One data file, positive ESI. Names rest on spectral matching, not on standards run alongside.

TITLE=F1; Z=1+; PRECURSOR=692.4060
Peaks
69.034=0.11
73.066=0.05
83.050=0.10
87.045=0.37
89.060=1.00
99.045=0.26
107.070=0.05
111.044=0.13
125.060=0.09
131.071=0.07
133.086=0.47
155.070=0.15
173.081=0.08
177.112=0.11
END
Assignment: C30H62NO16+; most likely C30H58O16 as [M+NH4]+. No structure assigned. (p = 0.96). Observed at 186 s.
Peak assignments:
- 69.034 C4H5O+
- 73.066 C4H9O+
- 83.050 C5H7O+
- 87.045 C4H7O2+
- 89.060 C4H9O2+
- 99.045 C5H7O2+
- 107.070 C4H11O3+
- 111.044 C6H7O2+
- 125.060 C7H9O2+
- 131.071 C6H11O3+
- 133.086 C6H13O3+
- 155.070 C8H11O3+
- 173.081 C8H13O4+
- 177.112 C8H17O4+

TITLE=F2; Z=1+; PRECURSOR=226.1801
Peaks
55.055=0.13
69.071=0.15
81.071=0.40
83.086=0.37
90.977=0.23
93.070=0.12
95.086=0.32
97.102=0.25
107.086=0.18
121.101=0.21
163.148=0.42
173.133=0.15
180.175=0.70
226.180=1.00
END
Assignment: The ion is C13H24NO2+. (p = 1.00). Observed at 259 s.
Peak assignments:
- 55.055 C4H7+
- 69.071 C5H9+
- 81.071 C6H9+
- 83.086 C6H11+
- 93.070 C7H9+
- 95.086 C7H11+
- 97.102 C7H13+
- 107.086 C8H11+
- 121.101 C9H13+
- 163.148 C12H19+ (CH5NO2 lost)
- 173.133 C13H17+ (2 H2O + NH3 lost)
- 180.175 C12H22N+ (CH2O2 lost)
- 226.180 C13H24NO2+ precursor

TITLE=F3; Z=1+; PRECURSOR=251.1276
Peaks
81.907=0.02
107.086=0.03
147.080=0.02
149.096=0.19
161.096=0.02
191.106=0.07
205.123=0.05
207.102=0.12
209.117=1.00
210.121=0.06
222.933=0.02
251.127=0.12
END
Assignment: C14H19O4+; most likely C14H18O4 as [M+H]+. No structure assigned. (p = 0.94). Observed at 263 s.
Chance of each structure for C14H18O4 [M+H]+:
- CC(=O)Oc1c(C)c(C)c2c(c1C)CCC(O)O2 (6%)
- 4,5-diacetyl-1,7,7-trimethylbicyclo[2.2.1]heptane-2,3-dione, CC(=O)C1CC2(C)C(=O)C(=O)C1(C(C)=O)C2(C)C (5%)
- 3-(2,5-dihydroxy-3,4,6-trimethylphenyl)pentane-2,4-dione, CC(=O)C(C(C)=O)c1c(C)c(O)c(C)c(C)c1O (4%)
- CC(=O)OC(C)=C1COC2(C)C=C(C)C(=O)CC12 (4%)
- (6-acetyloxy-2,7-dimethylocta-2,6-dien-4-yn-3-yl) acetate, CC(=O)OC(C#CC(OC(C)=O)=C(C)C)=C(C)C (4%)
- other (77%)
Peak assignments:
- 149.096 C10H13O+
- 191.106 C12H15O2+ (C2H4O2 lost)
- 205.123 C13H17O2+ (CH2O2 lost)
- 207.102 C12H15O3+ (C2H4O lost)
- 209.117 C12H17O3+ (C2H2O lost)
- 251.127 C14H19O4+ precursor

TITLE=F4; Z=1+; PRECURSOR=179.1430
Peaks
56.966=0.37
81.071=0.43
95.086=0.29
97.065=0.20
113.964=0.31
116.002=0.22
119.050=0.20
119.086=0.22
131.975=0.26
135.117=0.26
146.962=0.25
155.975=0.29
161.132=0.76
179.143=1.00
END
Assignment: The ion is C12H19O+. (p = 1.00). Observed at 255 s.
Peak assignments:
- 81.071 C6H9+ (C6H10O lost)
- 95.086 C7H11+ (C5H8O lost)
- 97.065 C6H9O+ (C6H10 lost)
- 119.086 C9H11+ (C3H8O lost)
- 135.117 C10H15+ (C2H4O lost)
- 161.132 C12H17+ (H2O lost)
- 179.143 C12H19O+ precursor

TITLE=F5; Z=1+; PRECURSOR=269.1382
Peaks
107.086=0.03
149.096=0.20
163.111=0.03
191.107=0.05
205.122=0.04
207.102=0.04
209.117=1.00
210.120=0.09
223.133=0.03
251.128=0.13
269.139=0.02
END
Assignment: The ion is C14H21O5+. (p = 0.99). Observed at 263 s.
Peak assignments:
- 149.096 C10H13O+
- 191.107 C12H15O2+ (C2H6O3 lost)
- 209.117 C12H17O3+ (C2H4O2 lost)
- 251.128 C14H19O4+ (H2O lost)
- 269.139 C14H21O5+ precursor

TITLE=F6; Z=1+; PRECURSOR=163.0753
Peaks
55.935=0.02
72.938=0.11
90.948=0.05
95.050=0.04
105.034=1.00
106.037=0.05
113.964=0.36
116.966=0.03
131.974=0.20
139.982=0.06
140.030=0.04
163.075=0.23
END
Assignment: The ion is C10H11O2+. (p = 0.92). Observed at 255 s.
Chance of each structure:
- Benzoylacetone, CC(=O)CC(=O)c1ccccc1 as [M+H]+ (30%)
- Allyl benzoate, C=CCOC(=O)c1ccccc1 as [M+H]+ (6%)
- 2-hydroxypropyl benzoate, CC(O)COC(=O)c1ccccc1 as [M+H-H2O]+ (5%)
- 3-hydroxypropyl benzoate, O=C(OCCCO)c1ccccc1 as [M+H-H2O]+ (3%)
- other (56%)
Peak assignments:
- 105.034 C7H5O+ (C3H6O lost)
- 163.075 C10H11O2+ precursor

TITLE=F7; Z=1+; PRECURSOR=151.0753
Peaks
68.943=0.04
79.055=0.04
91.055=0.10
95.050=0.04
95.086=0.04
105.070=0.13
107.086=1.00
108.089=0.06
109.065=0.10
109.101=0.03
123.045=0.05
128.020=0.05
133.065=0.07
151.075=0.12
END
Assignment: C9H11O2+; most likely C9H10O2 as [M+H]+. No structure assigned. Class: Benzene and substituted derivatives. (p = 0.97). Observed at 251 s.
Chance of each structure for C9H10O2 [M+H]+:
- 3,4-Dimethylbenzoic acid, Cc1ccc(C(=O)O)cc1C (23%)
- Hydrocinnamic acid, O=C(O)CCc1ccccc1 (9%)
- 3,5-dimethylbenzoic acid, Cc1cc(C)cc(C(=O)O)c1 (8%)
- 2,3-dimethylbenzoic acid, Cc1cccc(C(=O)O)c1C (7%)
- 2,4-dimethylbenzoic acid, Cc1ccc(C(=O)O)c(C)c1 (5%)
- other (48%)
Peak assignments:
- 91.055 C7H7+ (C2H4O2 lost)
- 95.086 C7H11+ (C2O2 lost)
- 105.070 C8H9+ (CH2O2 lost)
- 107.086 C8H11+ (CO2 lost)
- 109.065 C7H9O+ (C2H2O lost)
- 123.045 C7H7O2+ (C2H4 lost)
- 133.065 C9H9O+ (H2O lost)
- 151.075 C9H11O2+ precursor

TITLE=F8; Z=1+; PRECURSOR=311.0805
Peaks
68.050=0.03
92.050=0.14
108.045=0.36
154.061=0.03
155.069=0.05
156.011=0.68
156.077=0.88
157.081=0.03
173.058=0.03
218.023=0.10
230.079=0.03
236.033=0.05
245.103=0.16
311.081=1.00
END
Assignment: Level 2: Sulfadimethoxine | C12H14N4O4S | [M+H]+ | COc1cc(NS(=O)(=O)c2ccc(N)cc2)nc(OC)n1 Alternative with the same formula: Sulfadoxine (COc1ncnc(NS(=O)(=O)c2ccc(N)cc2)c1OC). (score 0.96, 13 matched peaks). Observed at 219 s.
Peak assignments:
- 92.050 C6H6N+
- 108.045 C6H6NO+
- 154.061 C6H8N3O2+
- 156.011 C6H6NO2S+
- 156.077 C6H10N3O2+
- 218.023 C6H8N3O4S+ (C6H7N lost)
- 245.103 C12H13N4O2+ (H2O2S lost)
- 311.081 C12H15N4O4S+ precursor

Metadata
Organism: Rattus norvegicus
Acquired on: Q Exactive
Sample: material: blood plasma; time: time point 4; sleep: sleep deprivation; extract: methanol-water methanol-water (4:1); method: C18 reverse phase, positive mode, Q Exactive; latitude and longitude as deposited: 42.06 N, 87.67 W; strain: Sprague Dawley; treatment: control diet
Title: ONR Primary - Stool and Plasma
